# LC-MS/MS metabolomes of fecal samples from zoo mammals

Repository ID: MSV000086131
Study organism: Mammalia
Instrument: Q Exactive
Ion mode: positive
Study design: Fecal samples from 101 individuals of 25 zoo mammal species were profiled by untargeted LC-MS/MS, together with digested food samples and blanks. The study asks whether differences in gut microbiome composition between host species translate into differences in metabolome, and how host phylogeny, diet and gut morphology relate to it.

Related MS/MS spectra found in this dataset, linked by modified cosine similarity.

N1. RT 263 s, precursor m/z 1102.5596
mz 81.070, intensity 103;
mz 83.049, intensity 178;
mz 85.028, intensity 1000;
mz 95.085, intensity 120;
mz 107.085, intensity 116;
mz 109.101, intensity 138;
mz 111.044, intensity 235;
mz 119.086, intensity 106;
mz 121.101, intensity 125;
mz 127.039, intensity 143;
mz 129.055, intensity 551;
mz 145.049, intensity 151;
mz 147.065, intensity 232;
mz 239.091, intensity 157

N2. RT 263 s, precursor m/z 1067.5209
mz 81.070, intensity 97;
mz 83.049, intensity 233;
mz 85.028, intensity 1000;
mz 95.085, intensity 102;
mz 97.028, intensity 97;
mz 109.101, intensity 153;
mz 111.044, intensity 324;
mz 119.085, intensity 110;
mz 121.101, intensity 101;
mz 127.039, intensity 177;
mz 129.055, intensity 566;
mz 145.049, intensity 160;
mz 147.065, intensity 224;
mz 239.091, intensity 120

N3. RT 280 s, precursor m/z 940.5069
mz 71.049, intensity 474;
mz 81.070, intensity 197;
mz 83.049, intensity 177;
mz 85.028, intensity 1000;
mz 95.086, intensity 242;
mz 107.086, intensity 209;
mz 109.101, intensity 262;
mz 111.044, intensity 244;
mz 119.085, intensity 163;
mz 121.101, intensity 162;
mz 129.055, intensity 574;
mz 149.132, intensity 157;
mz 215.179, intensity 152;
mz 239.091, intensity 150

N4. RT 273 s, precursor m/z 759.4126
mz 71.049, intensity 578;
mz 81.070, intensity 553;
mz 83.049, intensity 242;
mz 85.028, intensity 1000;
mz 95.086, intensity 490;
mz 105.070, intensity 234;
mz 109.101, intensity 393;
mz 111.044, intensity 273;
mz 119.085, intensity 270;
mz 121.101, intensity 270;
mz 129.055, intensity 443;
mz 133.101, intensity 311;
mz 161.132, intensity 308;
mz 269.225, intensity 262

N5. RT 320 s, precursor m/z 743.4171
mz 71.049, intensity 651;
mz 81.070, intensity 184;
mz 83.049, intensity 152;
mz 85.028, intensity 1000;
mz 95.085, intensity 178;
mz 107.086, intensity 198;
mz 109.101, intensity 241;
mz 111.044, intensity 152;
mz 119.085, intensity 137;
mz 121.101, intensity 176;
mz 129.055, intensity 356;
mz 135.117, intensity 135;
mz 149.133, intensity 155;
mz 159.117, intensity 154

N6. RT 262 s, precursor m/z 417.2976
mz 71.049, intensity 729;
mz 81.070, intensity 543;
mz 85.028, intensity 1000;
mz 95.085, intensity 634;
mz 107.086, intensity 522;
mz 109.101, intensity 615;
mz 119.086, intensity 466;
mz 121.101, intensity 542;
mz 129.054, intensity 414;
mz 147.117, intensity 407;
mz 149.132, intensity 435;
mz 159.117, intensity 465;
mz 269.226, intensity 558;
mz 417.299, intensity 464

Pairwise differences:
N3 = N5 +C6H15NO6 (197.090)
N1 = N3 +C6H10O5 (162.053)
N3 = N4 +C6H15NO5 (181.094)
N5 = N6 +C12H22O10 (326.119)
N2 = N5 +C12H20O10 (324.104)

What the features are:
N3: Hexsose-deoxyHexose + Hexsose-deoxyHexose + C20H32, C=CC(C)(CCC=C(C)CCC=C(C)CCC=C(C)COC1OC(COC2OC(C)C(O)C(O)C2O)C(O)C(O)C1O)OC1OC(CO)C(OC2OC(C)C(O)C(O)C2O)C(O)C1O or a close isomer (C44H74O20, [M+NH4]+).
N5: Ion formula C38H63O14+; adduct and structure open.
N1: Main product ions: 129.055 C6H9O3+, 111.044 C6H7O2+, 85.028 C4H5O2+. Level 3: C50H84O25 | [M+NH4]+ | Capsianoside ii or isomer | C1(O)C(OCC2OC(OC3C(O)C(C)OC(OCC(C)=CCCC(C)=CCCC(C)=CCCC(C)(C=C)OC4OC(CO)C(O)C(O)C4OC4OC(CO)C(O)C(O)C4O)C3O)C(O)C(O)C2O)OC(C)C(O)C1O
N4: Peaks explained: 129.055 C6H9O3+, 109.101 C8H13+, 95.086 C7H11+, 85.028 C4H5O2+, 81.070 C6H9+, 71.049 C4H7O+. C38H63O15+; most likely C38H62O15 as [M+H]+. No structure assigned.
N6: Ion formula C26H41O4+; adduct and structure open.
N2: Ion formula C50H83O24+; adduct and structure open. Likely class: Prenol lipids.
